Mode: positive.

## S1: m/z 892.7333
67.055  74 C5H7+ | 69.071  29 C5H9+ | 79.055  54 C6H7+ | 81.071  100 C6H9+ | 83.086  22 C6H11+ | 88.113  22 | 91.055  27 C7H7+ | 93.071  62 C7H9+ | 95.086  83 C7H11+ | 105.071  27 C8H9+ | 107.086  34 C8H11+ | 109.102  35 C8H13+ | 121.102  39 C9H13+ | 133.102  25 C10H13+ | 135.117  24 C10H15+ | 595.474  45 C39H63O4+ | 597.489  92 C39H65O4+ | 598.492  23
Identity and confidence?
Ion formula C57H98NO6+; adduct and structure open. Class: Glycerolipids. It comes off at 15.3 min.

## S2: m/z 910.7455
67.055  55 C5H7+ | 69.071  22 C5H9+ | 79.055  23 C6H7+ | 81.071  65 C6H9+ | 83.086  21 C6H11+ | 88.113  98 | 91.931  19 | 93.071  28 C7H9+ | 95.086  56 C7H11+ | 107.086  22 C8H11+ | 109.102  27 C8H13+ | 121.102  19 C9H13+ | 123.117  15 C9H15+ | 135.117  18 C10H15+ | 184.074  16 | 599.504  100 C39H67O4+ | 600.512  19 | 601.521  62 C39H69O4+
Identity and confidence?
Ion formula C57H100NO7+; adduct and structure open. It comes off at 15.3 min.

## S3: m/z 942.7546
67.055  92 C5H7+ | 69.071  30 C5H9+ | 79.055  70 C6H7+ | 81.071  100 C6H9+ | 91.055  72 C7H7+ | 93.071  72 C7H9+ | 95.086  77 C7H11+ | 105.071  47 C8H9+ | 107.086  40 C8H11+ | 109.102  36 C8H13+ | 117.070  28 C9H9+ | 119.086  37 C9H11+ | 121.102  36 C9H13+ | 131.086  38 C10H11+ | 133.102  32 C10H13+ | 184.074  51 | 597.489  90 C39H65O4+ | 907.743  30
Best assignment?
Level 4: C61H100NO6+. It comes off at 15.4 min.

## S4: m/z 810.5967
59.061  33 | 86.097  19 C5H12N+ | 125.000  10 C2H6O4P+ | 184.074  100 | 810.600  7 C46H85NO8P+ precursor
Which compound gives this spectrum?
Ion C46H85NO8P+, likely [M+H]+ of C46H84NO8P; structure open. Class: Glycerophospholipids. It comes off at 15.4 min.

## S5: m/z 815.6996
86.097  16 C5H12N+ | 125.000  10 | 184.074  100 | 185.077  6
What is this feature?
Fragments are those of a sphingomyelin. Mass fits SM 42:1;O2, C47H95N2O6P, as [M+H]+. It comes off at 15.4 min.

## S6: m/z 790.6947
57.071  23 C4H9+ | 67.055  65 C5H7+ | 69.071  43 C5H9+ | 71.086  36 C5H11+ | 81.071  94 C6H9+ | 83.086  37 C6H11+ | 93.071  26 C7H9+ | 95.086  100 C7H11+ | 97.102  25 C7H13+ | 109.102  41 C8H13+ | 121.102  27 C9H13+ | 184.074  59 | 367.336  40 C27H43+ | 491.411  54 C31H55O4+ | 493.426  90 C31H57O4+ | 519.443  31 C33H59O4+ | 573.490  28 C37H65O4+ | 601.520  39 C39H69O4+
Best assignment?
The ion is best explained as C49H92NO6+. It comes off at 15.5 min.

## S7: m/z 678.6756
67.055  5 C5H7+ | 81.071  5 C6H9+ | 82.066  15 C5H8N+ | 95.086  5 C7H11+ | 252.269  5 C17H34N+ | 264.269  75 C18H34N+ | 265.273  8 | 280.301  6 C19H38N+ | 282.279  7 C18H36NO+ | 292.300  100 C20H38N+ | 293.304  12 | 310.310  11 C20H40NO+ | 323.331  4 C22H43O+ | 642.657  7 C44H84NO+ (2 H2O lost) | 660.666  38 C44H86NO2+ (H2O lost) | 661.668  14
What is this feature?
Lipid: Cer 44:1;O2 (C44H87NO3, [M+H]+). It comes off at 15.5 min.

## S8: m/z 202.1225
174.092  47 C11H12NO+ (C2H4 lost) | 175.095  4 | 202.123  100 C13H16NO+ precursor
What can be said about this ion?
Ion formula C13H16NO+; adduct and structure open. It comes off at 15.5 min.

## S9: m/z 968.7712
67.055  86 C5H7+ | 69.071  32 C5H9+ | 79.055  72 C6H7+ | 81.071  100 C6H9+ | 91.055  98 C7H7+ | 93.071  55 C7H9+ | 95.086  89 C7H11+ | 105.071  65 C8H9+ | 107.086  39 C8H11+ | 109.102  38 C8H13+ | 119.086  47 C9H11+ | 121.102  35 C9H13+ | 131.086  45 C10H11+ | 133.102  44 C10H13+ | 145.102  30 C11H13+ | 184.074  30 | 623.505  64 C41H67O4+ | 647.506  63 C43H67O4+
Which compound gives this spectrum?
Ion formula C63H102NO6+; adduct and structure open. Class: Glycerolipids. It comes off at 15.6 min.

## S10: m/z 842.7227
59.061  92 | 67.055  79 C5H7+ | 69.071  36 C5H9+ | 71.086  24 C5H11+ | 79.055  41 C6H7+ | 81.071  100 C6H9+ | 83.086  27 C6H11+ | 93.071  52 C7H9+ | 95.086  96 C7H11+ | 107.086  30 C8H11+ | 109.102  43 C8H13+ | 121.102  36 C9H13+ | 135.117  29 C10H15+ | 545.458  75 C35H61O4+ | 546.462  21 | 547.473  78 C35H63O4+ | 571.474  25 C37H63O4+ | 597.488  53 C39H65O4+
Annotation?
Lipid: TG 50:5 (C53H92O6, [M+NH4]+). It comes off at 15.6 min.

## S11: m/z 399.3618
69.071  6 C5H9+ | 81.071  13 C6H9+ | 83.086  7 C6H11+ | 91.927  5 | 91.934  6 | 95.086  17 C7H11+ | 105.071  10 C8H9+ | 107.086  5 C8H11+ | 109.102  9 C8H13+ | 119.086  7 C9H11+ | 133.102  9 C10H13+ | 147.117  7 C11H15+ | 159.117  28 C12H15+ | 161.133  6 C12H17+ | 173.133  7 C13H17+ | 367.336  26 C27H43+ (CH4O lost) | 368.342  9 | 399.363  100 C28H47O+ precursor
What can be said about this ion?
Ion formula C28H47O+; adduct and structure open. Class: Steroids and steroid derivatives. It comes off at 15.7 min.

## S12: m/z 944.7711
67.055  87 C5H7+ | 69.071  27 C5H9+ | 79.055  55 C6H7+ | 81.071  100 C6H9+ | 91.055  69 C7H7+ | 93.071  55 C7H9+ | 95.086  80 C7H11+ | 105.071  51 C8H9+ | 107.086  32 C8H11+ | 109.102  33 C8H13+ | 119.086  46 C9H11+ | 121.102  33 C9H13+ | 131.086  28 C10H11+ | 133.102  34 C10H13+ | 337.274  27 C21H37O3+ | 599.505  71 C39H67O4+ | 623.505  58 C41H67O4+ | 647.504  39 C43H67O4+
Which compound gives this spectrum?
triacylglycerol; TG 58:10; C61H98O6; [M+NH4]+. It comes off at 15.7 min.

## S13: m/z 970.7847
79.055  67 C6H7+ | 81.071  96 C6H9+ | 88.113  34 C5H14N+ | 91.055  100 C7H7+ | 93.071  77 C7H9+ | 95.086  75 C7H11+ | 105.071  62 C8H9+ | 107.086  39 C8H11+ | 109.102  35 C8H13+ | 117.071  43 C9H9+ | 119.086  50 C9H11+ | 121.102  37 C9H13+ | 131.086  45 C10H11+ | 184.074  59 | 623.505  40 C41H67O4+ | 624.508  40 C40H66NO4+ | 625.518  53 C41H69O4+ | 649.521  50 C43H69O4+
Best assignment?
Precursor ion composition C63H104NO6+; no structure assigned. It comes off at 15.7 min.

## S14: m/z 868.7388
67.055  71 C5H7+ | 69.071  45 C5H9+ | 79.055  43 C6H7+ | 81.071  100 C6H9+ | 83.086  39 C6H11+ | 88.113  83 | 91.055  44 C7H7+ | 93.071  62 C7H9+ | 95.086  96 C7H11+ | 105.071  37 C8H9+ | 107.086  40 C8H11+ | 109.102  46 C8H13+ | 121.102  39 C9H13+ | 159.117  43 C12H15+ | 367.337  60 C27H43+ | 399.363  46 C28H47O+ | 573.491  43 C37H65O4+ | 575.504  40 C37H67O4+
What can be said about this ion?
Ion formula C55H98NO6+; adduct and structure open. Class: Glycerolipids. It comes off at 15.7 min.

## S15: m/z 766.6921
57.071  43 C4H9+ | 67.055  39 C5H7+ | 69.071  52 C5H9+ | 71.086  65 C5H11+ | 81.071  79 C6H9+ | 83.086  45 C6H11+ | 85.102  42 C6H13+ | 95.086  99 C7H11+ | 97.102  30 C7H13+ | 102.128  47 | 109.102  42 C8H13+ | 367.336  33 C27H43+ | 467.411  78 C29H55O4+ | 493.426  100 C31H57O4+ | 495.442  38 C31H59O4+ | 521.458  63 C33H61O4+ | 549.490  41 C35H65O4+ | 577.521  58 C37H69O4+
Best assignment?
Ion formula C47H92NO6+; adduct and structure open. Class: Glycerolipids. It comes off at 15.8 min.

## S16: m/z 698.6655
57.071  51 C4H9+ | 67.055  15 C5H7+ | 69.071  20 C5H9+ | 71.086  55 C5H11+ | 81.071  27 C6H9+ | 83.086  17 C6H11+ | 85.102  36 C6H13+ | 95.086  40 C7H11+ | 97.102  17 C7H13+ | 109.102  18 C8H13+ | 123.118  9 C9H15+ | 313.275  10 C19H37O3+ | 341.305  100 C21H41O3+ | 342.309  12 | 397.368  100 C25H49O3+ | 398.371  16 | 663.631  78 C43H83O4+ (H2O + NH3 lost) | 664.632  20
What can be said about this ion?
Ion formula C43H88NO5+; adduct and structure open. Class: Glycerolipids. It comes off at 15.8 min.

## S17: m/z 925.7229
67.055  13 C5H7+ | 69.071  5 C5H9+ | 74.097  8 | 79.055  5 C6H7+ | 81.071  13 C6H9+ | 83.086  3 C6H11+ | 88.113  3 | 91.055  6 C7H7+ | 93.071  7 C7H9+ | 95.086  10 C7H11+ | 102.861  4 | 105.071  4 C8H9+ | 107.086  4 C8H11+ | 109.102  5 C8H13+ | 119.086  3 C9H11+ | 121.102  4 C9H13+ | 645.489  4 | 925.727  100 C59H98NaO6+ precursor
What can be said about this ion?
Tentative composition C59H98NaO6+. It comes off at 15.8 min.

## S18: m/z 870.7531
67.055  66 C5H7+ | 69.071  33 C5H9+ | 79.055  21 C6H7+ | 81.071  80 C6H9+ | 83.086  30 C6H11+ | 93.071  29 C7H9+ | 95.086  71 C7H11+ | 97.102  17 C7H13+ | 107.086  23 C8H11+ | 109.102  28 C8H13+ | 121.102  27 C9H13+ | 123.117  16 C9H15+ | 135.117  20 C10H15+ | 367.337  21 C27H43+ | 399.364  25 C28H47O+ | 573.490  100 C37H65O4+ | 574.493  24 | 599.505  60 C39H67O4+
Which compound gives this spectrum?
Lipid: TG 52:5 (C55H96O6, [M+NH4]+). It comes off at 15.9 min.

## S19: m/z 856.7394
67.055  80 C5H7+ | 69.071  44 C5H9+ | 79.055  28 C6H7+ | 81.071  100 C6H9+ | 83.086  33 C6H11+ | 91.055  29 C7H7+ | 93.071  52 C7H9+ | 95.086  83 C7H11+ | 102.129  91 C6H16N+ | 105.070  24 C8H9+ | 107.086  27 C8H11+ | 109.102  37 C8H13+ | 121.102  37 C9H13+ | 123.118  24 C9H15+ | 184.074  99 | 561.491  26 C36H65O4+ | 599.504  33 C39H67O4+ | 601.519  48 C39H69O4+
Which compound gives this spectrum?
Formula only (level 4): ion C54H98NO6+; adduct uncertain. It comes off at 15.9 min.

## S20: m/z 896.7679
67.055  54 C5H7+ | 69.071  16 C5H9+ | 79.055  19 C6H7+ | 81.071  61 C6H9+ | 83.086  13 C6H11+ | 91.055  12 C7H7+ | 93.071  24 C7H9+ | 95.086  51 C7H11+ | 107.086  13 C8H11+ | 109.102  23 C8H13+ | 121.102  15 C9H13+ | 123.117  10 C9H15+ | 135.117  10 C10H15+ | 597.489  14 C39H65O4+ | 599.505  100 C39H67O4+ | 600.508  21 | 601.520  17 C39H69O4+ | 879.746  10 C57H99O6+ (NH3 lost)
Which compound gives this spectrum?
[M+NH4]+ of TG 54:6, C57H98O6 (rule-based lipid annotation). Only the total of carbons and double bonds is known. It comes off at 15.9 min.

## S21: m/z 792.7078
57.071  50 C4H9+ | 67.055  55 C5H7+ | 69.071  47 C5H9+ | 71.086  56 C5H11+ | 81.071  94 C6H9+ | 83.086  54 C6H11+ | 85.102  39 C6H13+ | 95.086  100 C7H11+ | 97.102  28 C7H13+ | 109.102  51 C8H13+ | 121.102  30 C9H13+ | 493.426  39 C31H57O4+ | 495.442  67 C31H59O4+ | 519.442  80 C33H59O4+ | 521.457  28 C33H61O4+ | 547.474  47 C35H63O4+ | 549.491  26 C35H65O4+ | 577.520  61 C37H69O4+
Annotation?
Lipid: TG 46:2 (C49H90O6, [M+NH4]+). It comes off at 15.9 min.

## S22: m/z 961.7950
67.055  18 C5H7+ | 69.071  11 C5H9+ | 71.086  11 C5H11+ | 80.949  45 | 81.071  12 C6H9+ | 82.946  25 | 85.102  11 C6H13+ | 88.113  100 C5H14N+ | 91.929  18 | 91.934  12 | 95.086  25 C7H11+ | 579.533  28 | 661.436  28 | 689.468  28 | 876.714  12 C56H94NO6+ (C5H11N lost) | 901.723  29 | 902.734  59 C58H96NO6+ (C3H9N lost) | 903.722  22 C57H95N2O6+ (C4H10 lost)
Which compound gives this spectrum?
Ion formula C61H105N2O6+; adduct and structure open. This ion alone may not settle the call. It comes off at 15.9 min.

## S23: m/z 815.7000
59.061  24 C2H7N2+ | 86.097  15 C5H12N+ | 125.000  9 | 184.074  100 | 185.077  5
Which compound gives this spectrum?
sphingomyelin; SM 42:1;O2; C47H95N2O6P; [M+H]+. It comes off at 15.9 min.

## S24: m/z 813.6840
59.061  19 C2H7N2+ | 86.097  18 C5H12N+ | 125.000  11 | 184.074  100
Best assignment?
[M+H]+ of SM 42:2;O2, C47H93N2O6P (rule-based lipid annotation). Only the total of carbons and double bonds is known. It comes off at 16.0 min.

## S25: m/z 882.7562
67.055  44 C5H7+ | 69.071  21 C5H9+ | 79.055  23 C6H7+ | 81.071  58 C6H9+ | 83.086  19 C6H11+ | 91.055  29 C7H7+ | 91.933  14 | 93.071  30 C7H9+ | 95.086  55 C7H11+ | 102.128  100 | 105.070  18 C8H9+ | 107.086  14 C8H11+ | 109.102  21 C8H13+ | 119.086  19 C9H11+ | 121.102  16 C9H13+ | 133.102  17 C10H13+ | 184.074  23 | 561.488  51 C36H65O4+
What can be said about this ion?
Ion formula C56H100NO6+; adduct and structure open. Class: Glycerolipids. It comes off at 16.0 min.

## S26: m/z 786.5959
86.097  17 C5H12N+ | 125.000  10 C2H6O4P+ | 184.074  100 | 786.598  5 C44H85NO8P+ precursor
Best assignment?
Ion formula C44H85NO8P+; adduct and structure open. Class: Glycerophospholipids. It comes off at 16.0 min.

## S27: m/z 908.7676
67.055  83 C5H7+ | 69.071  42 C5H9+ | 79.055  38 C6H7+ | 81.071  100 C6H9+ | 83.086  38 C6H11+ | 91.055  54 C7H7+ | 93.071  59 C7H9+ | 95.086  99 C7H11+ | 105.070  36 C8H9+ | 107.086  32 C8H11+ | 109.102  44 C8H13+ | 119.086  37 C9H11+ | 121.102  36 C9H13+ | 131.086  31 C10H11+ | 133.102  26 C10H13+ | 587.504  70 C38H67O4+ | 589.523  30 C38H69O4+ | 611.506  35 C40H67O4+
What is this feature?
triacylglycerol; TG 55:7; C58H98O6; [M+NH4]+. It comes off at 16.0 min.

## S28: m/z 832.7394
59.061  29 | 67.055  69 C5H7+ | 69.071  51 C5H9+ | 71.086  34 C5H11+ | 81.071  93 C6H9+ | 83.086  37 C6H11+ | 93.071  28 C7H9+ | 95.086  100 C7H11+ | 97.102  30 C7H13+ | 109.102  52 C8H13+ | 121.102  32 C9H13+ | 184.074  41 | 399.363  90 C28H47O+ | 535.473  79 C34H63O4+ | 547.473  37 C35H63O4+ | 561.489  46 C36H65O4+ | 573.487  36 C37H65O4+ | 587.503  29 C38H67O4+
What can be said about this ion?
Precursor ion composition C52H98NO6+; no structure assigned. It comes off at 16.0 min.

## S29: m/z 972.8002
69.071  36 C5H9+ | 79.055  60 C6H7+ | 81.071  100 C6H9+ | 88.113  33 | 91.055  94 C7H7+ | 93.071  72 C7H9+ | 95.086  92 C7H11+ | 105.071  66 C8H9+ | 107.086  33 C8H11+ | 109.102  40 C8H13+ | 117.070  34 C9H9+ | 119.086  49 C9H11+ | 121.102  34 C9H13+ | 131.086  39 C10H11+ | 133.102  43 C10H13+ | 625.520  29 C41H69O4+ | 627.535  45 C41H71O4+ | 651.536  61 C43H71O4+
Best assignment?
Ion formula C63H106NO6+; adduct and structure open. Class: Glycerolipids. It comes off at 16.0 min.

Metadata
Organism: Homo sapiens
Acquired on: Q-Exactive
Preparation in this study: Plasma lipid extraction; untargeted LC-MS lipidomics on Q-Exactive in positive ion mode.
Method: positive mode LC-MS, Q-Exactive
Material: plasma
Clinical group: normal control
Study: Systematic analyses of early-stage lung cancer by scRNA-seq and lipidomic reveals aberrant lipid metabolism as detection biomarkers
